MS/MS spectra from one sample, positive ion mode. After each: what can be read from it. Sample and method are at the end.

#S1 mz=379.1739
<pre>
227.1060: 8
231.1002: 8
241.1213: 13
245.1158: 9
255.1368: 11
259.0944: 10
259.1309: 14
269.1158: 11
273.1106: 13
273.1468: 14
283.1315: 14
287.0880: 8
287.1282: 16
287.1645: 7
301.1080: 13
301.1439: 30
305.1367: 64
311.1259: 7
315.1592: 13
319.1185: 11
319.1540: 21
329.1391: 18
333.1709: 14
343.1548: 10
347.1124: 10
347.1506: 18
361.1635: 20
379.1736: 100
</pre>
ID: Ion formula C20H27O7+; adduct and structure open. Confidence 0.99. Retention time: 366 s.
Peak assignments: 227.1060 C15H15O2+; 231.1002 C14H15O3+; 241.1213 C16H17O2+; 245.1158 C15H17O3+; 255.1368 C17H19O2+; 259.0944 C15H15O4+; 259.1309 C16H19O3+; 269.1158 C17H17O3+; 273.1106 C16H17O4+; 273.1468 C17H21O3+; 283.1315 C18H19O3+ (loss of C2H8O4); 305.1367 C17H21O5+ (loss of C3H6O2); 311.1259 C19H19O4+ (loss of CH8O3); 361.1635 C20H25O6+ (loss of H2O); 379.1736 precursor

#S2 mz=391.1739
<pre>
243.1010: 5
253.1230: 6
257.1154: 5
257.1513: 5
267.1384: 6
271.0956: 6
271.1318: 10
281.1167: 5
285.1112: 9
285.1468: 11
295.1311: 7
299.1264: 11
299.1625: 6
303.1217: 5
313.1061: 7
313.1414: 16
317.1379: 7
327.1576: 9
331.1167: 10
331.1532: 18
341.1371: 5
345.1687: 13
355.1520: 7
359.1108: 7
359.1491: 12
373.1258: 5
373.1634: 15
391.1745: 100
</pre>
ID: C21H27O7+; most likely C21H26O7 as [M+H]+. No structure assigned. Confidence 0.94. Retention time: 375 s.
Peak assignments: 243.1010 C15H15O3+; 257.1154 C16H17O3+; 271.0956 C16H15O4+; 271.1318 C17H19O3+; 281.1167 C18H17O3+; 285.1112 C17H17O4+; 285.1468 C18H21O3+; 295.1311 C19H19O3+ (loss of C2H8O4); 299.1264 C18H19O4+ (loss of C3H8O3); 299.1625 C19H23O3+ (loss of C2H4O4); 303.1217 C17H19O5+ (loss of C4H8O2); 313.1061 C18H17O5+ (loss of C3H10O2); 313.1414 C19H21O4+ (loss of C2H6O3); 317.1379 C18H21O5+ (loss of C3H6O2); 327.1576 C20H23O4+ (loss of CH2O2 + H2O); 331.1167 C18H19O6+ (loss of C3H8O); 331.1532 C19H23O5+ (loss of C2H4O2); 341.1371 C20H21O5+ (loss of CH6O2); 345.1687 C20H25O5+ (loss of CH2O2); 355.1520 C21H23O5+ (loss of 2 H2O); 373.1634 C21H25O6+ (loss of H2O); 391.1745 precursor

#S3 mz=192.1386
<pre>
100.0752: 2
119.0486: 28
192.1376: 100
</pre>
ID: Ion formula C12H18NO+; adduct and structure open. Confidence 1.00. Retention time: 418 s.
Peak assignments: 100.0752 C5H10NO+ (loss of C7H8); 119.0486 C8H7O+ (loss of C4H11N); 192.1376 precursor

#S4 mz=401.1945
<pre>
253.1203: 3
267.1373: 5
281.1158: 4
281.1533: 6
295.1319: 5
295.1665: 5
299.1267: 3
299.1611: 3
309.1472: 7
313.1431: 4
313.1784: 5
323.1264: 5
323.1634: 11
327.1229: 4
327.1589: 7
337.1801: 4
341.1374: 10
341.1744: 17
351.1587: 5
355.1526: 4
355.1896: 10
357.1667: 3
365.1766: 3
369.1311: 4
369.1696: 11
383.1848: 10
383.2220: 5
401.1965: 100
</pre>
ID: Tentative composition C23H29O6+. This ion alone may not settle the call. Confidence 0.87. Retention time: 476 s.
Peak assignments: 253.1203 C17H17O2+; 267.1373 C18H19O2+; 281.1158 C18H17O3+; 281.1533 C19H21O2+; 295.1319 C19H19O3+; 299.1267 C18H19O4+; 309.1472 C20H21O3+ (loss of C3H8O3); 313.1431 C19H21O4+ (loss of C4H8O2); 313.1784 C20H25O3+ (loss of C3H4O3); 323.1264 C20H19O4+ (loss of C3H10O2); 323.1634 C21H23O3+ (loss of C2H6O3); 327.1589 C20H23O4+ (loss of C3H6O2); 341.1374 C20H21O5+ (loss of C3H8O); 341.1744 C21H25O4+ (loss of C2H4O2); 351.1587 C22H23O4+ (loss of CH6O2); 355.1526 C21H23O5+ (loss of C2H6O); 355.1896 C22H27O4+ (loss of CH2O2); 357.1667 C21H25O5+ (loss of C2H4O); 369.1696 C22H25O5+ (loss of CH4O); 383.1848 C23H27O5+ (loss of H2O); 401.1965 precursor

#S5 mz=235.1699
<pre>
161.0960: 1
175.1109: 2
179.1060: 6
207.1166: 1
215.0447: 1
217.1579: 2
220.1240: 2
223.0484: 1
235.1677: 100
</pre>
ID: C15H23O2+; most likely C15H22O2 as [M+H]+. No structure assigned. Confidence 0.93. Retention time: 568 s.
Peak assignments: 161.0960 C11H13O+ (loss of C4H10O); 175.1109 C12H15O+ (loss of C3H8O); 179.1060 C11H15O2+ (loss of C4H8); 217.1579 C15H21O+ (loss of H2O); 235.1677 precursor

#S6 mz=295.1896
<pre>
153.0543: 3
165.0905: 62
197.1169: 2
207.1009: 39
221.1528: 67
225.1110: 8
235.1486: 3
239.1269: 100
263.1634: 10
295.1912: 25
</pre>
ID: C17H27O4+; most likely C17H26O4 as [M+H]+. No structure assigned. Confidence 0.93. Retention time: 575 s.
Peak assignments: 165.0905 C10H13O2+; 207.1009 C12H15O3+ (loss of C5H12O); 221.1528 C14H21O2+ (loss of C3H6O2); 225.1110 C12H17O4+ (loss of C5H10); 239.1269 C13H19O4+ (loss of C4H8); 263.1634 C16H23O3+ (loss of CH4O); 295.1912 precursor

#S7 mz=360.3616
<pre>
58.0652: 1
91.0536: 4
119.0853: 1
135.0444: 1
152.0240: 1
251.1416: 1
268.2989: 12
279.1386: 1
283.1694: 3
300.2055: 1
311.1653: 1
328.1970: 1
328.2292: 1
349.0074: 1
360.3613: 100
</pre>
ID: Ion formula C25H46N+; adduct and structure open. Likely class: Benzene and substituted derivatives. Confidence 1.00. Retention time: 584 s.
Peak assignments: 58.0652 C3H8N+; 91.0536 C7H7+; 119.0853 C9H11+; 268.2989 C18H38N+ (loss of C7H8); 360.3613 precursor

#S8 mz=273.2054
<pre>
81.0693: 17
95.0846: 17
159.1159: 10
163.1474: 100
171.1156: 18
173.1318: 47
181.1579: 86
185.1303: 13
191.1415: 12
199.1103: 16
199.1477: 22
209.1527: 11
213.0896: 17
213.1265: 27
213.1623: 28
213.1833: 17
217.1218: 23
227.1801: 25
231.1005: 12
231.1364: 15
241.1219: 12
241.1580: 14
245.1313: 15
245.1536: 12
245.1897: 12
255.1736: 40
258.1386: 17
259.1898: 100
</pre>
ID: C15H29O4+; most likely C15H28O4 as [M+H]+. No structure assigned. Confidence 0.97. Retention time: 598 s.
Peak assignments: 81.0693 C6H9+; 95.0846 C7H11+; 159.1159 C12H15+; 163.1474 C12H19+; 171.1156 C13H15+; 173.1318 C13H17+; 181.1579 C12H21O+ (loss of C3H8O3); 191.1415 C13H19O+ (loss of C2H10O3); 209.1527 C13H21O2+ (loss of C2H8O2); 213.1833 C13H25O2+ (loss of C2H4O2); 259.1898 C14H27O4+ (loss of CH2)

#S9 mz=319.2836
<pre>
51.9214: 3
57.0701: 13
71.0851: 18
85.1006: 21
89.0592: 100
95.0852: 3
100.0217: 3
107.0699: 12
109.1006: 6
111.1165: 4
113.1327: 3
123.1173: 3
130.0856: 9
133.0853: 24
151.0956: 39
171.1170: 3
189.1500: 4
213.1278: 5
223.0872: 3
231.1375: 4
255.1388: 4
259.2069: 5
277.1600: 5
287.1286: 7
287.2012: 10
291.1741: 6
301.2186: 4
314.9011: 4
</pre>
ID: [M+H]+ of C18H38O4. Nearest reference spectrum Triethylene Glycol Monododecyl Ether, CCCCCCCCCCCCOCCOCCOCCO; the fit is partial, so an isomer is as likely. Branching and double-bond position are not determined by this spectrum. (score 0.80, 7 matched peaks). Retention time: 618 s.
Peak assignments: 57.0701 C4H9+; 71.0851 C5H11+; 85.1006 C6H13+; 107.0699 C4H11O3+; 151.0956 C6H15O4+

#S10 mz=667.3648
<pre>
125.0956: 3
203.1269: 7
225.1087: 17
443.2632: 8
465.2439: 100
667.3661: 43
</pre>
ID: C33H56NaO12+; most likely C33H56O12 as [M+Na]+. No structure assigned. Confidence 0.99. Retention time: 621 s.
Peak assignments: 203.1269 C10H19O4+; 225.1087 C10H18NaO4+; 443.2632 C23H39O8+; 465.2439 C23H38NaO8+; 667.3661 precursor
Chance of each structure for C33H56O12 [M+Na]+: COC(=O)CCCCCCCC(=O)OCC(COC(=O)CCCCCCCC(=O)OC)OC(=O)CCCCCCCC(=O)OC (in silico): 0.20; none of these: 0.80

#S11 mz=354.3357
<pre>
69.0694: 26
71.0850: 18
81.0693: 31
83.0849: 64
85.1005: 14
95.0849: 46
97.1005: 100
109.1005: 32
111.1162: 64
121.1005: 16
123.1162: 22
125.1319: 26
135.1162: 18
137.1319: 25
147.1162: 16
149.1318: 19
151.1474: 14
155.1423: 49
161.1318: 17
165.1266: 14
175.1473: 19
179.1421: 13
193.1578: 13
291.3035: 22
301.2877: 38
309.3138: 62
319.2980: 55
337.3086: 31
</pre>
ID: Ion formula C22H44NO2+; adduct and structure open. Confidence 0.96. Retention time: 643 s.
Peak assignments: 69.0694 C5H9+; 71.0850 C5H11+; 81.0693 C6H9+; 83.0849 C6H11+; 85.1005 C6H13+; 95.0849 C7H11+; 97.1005 C7H13+; 109.1005 C8H13+; 111.1162 C8H15+; 121.1005 C9H13+; 123.1162 C9H15+; 125.1319 C9H17+; 135.1162 C10H15+; 137.1319 C10H17+; 147.1162 C11H15+; 149.1318 C11H17+; 151.1474 C11H19+; 155.1423 C10H19O+; 161.1318 C12H17+; 165.1266 C11H17O+; 175.1473 C13H19+; 179.1421 C12H19O+; 193.1578 C13H21O+; 291.3035 C21H39+ (loss of CH5NO2); 301.2877 C22H37+ (loss of 2 H2O + NH3); 309.3138 C21H41O+ (loss of CH3NO); 319.2980 C22H39O+ (loss of H2O + NH3); 337.3086 C22H41O2+ (loss of NH3)

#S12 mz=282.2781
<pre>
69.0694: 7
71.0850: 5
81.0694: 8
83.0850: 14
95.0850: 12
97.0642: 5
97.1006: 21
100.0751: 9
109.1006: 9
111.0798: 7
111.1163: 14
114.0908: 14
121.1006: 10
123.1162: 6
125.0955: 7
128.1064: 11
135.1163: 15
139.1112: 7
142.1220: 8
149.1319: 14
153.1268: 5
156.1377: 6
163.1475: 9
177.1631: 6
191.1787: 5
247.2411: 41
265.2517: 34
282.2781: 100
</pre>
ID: Ion formula C18H36NO+; adduct and structure open. Likely class: Fatty Acyls. Possibly formed in the source. Confidence 1.00. Retention time: 644 s.
Peak assignments: 69.0694 C5H9+; 71.0850 C5H11+; 81.0694 C6H9+; 83.0850 C6H11+; 95.0850 C7H11+; 97.0642 C6H9O+; 97.1006 C7H13+; 100.0751 C5H10NO+; 109.1006 C8H13+; 111.0798 C7H11O+; 111.1163 C8H15+; 114.0908 C6H12NO+; 121.1006 C9H13+; 123.1162 C9H15+; 125.0955 C8H13O+; 128.1064 C7H14NO+; 135.1163 C10H15+; 139.1112 C9H15O+; 142.1220 C8H16NO+; 149.1319 C11H17+; 153.1268 C10H17O+; 156.1377 C9H18NO+; 247.2411 C18H31+ (loss of H2O + NH3); 265.2517 C18H33O+ (loss of NH3); 282.2781 precursor

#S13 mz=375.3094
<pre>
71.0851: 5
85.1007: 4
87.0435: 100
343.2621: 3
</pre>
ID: C21H43O5+; most likely C21H42O5 as [M+H]+. No structure assigned. Confidence 0.98. Retention time: 647 s.
Peak assignments: 71.0851 C5H11+; 85.1007 C6H13+; 87.0435 C4H7O2+
Chance of each structure for C21H42O5 [M+H]+: 2-[2-(2-tridecoxyethoxy)ethoxy]ethyl acetate, CCCCCCCCCCCCCOCCOCCOCCOC(C)=O: 0.28; nonyl 4-[2-(2-butoxyethoxy)ethoxy]butanoate, CCCCCCCCCOC(=O)CCCOCCOCCOCCCC: 0.03; none of these: 0.69

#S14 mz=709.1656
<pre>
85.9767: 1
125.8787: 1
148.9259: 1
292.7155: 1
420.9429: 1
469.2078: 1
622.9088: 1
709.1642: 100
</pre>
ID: No confident match or formula. Retention time: 691 s.

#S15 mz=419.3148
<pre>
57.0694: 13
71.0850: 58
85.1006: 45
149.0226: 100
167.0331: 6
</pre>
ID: Ion C26H43O4+; neutral C26H42O4, RDBE 6; structure open. Retention time: 701 s.
Peak assignments: 57.0694 C4H9+; 71.0850 C5H11+; 85.1006 C6H13+; 149.0226 C8H5O3+; 167.0331 C8H7O4+

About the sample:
Source given for the study: environmental samples
Acquired on: Q Exactive
Run details: setting: Eastern Tropical North Pacific, deep water (>500 m); material: deep seawater dissolved organic matter
Study: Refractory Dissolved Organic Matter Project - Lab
Keywords: dissolved organic matter
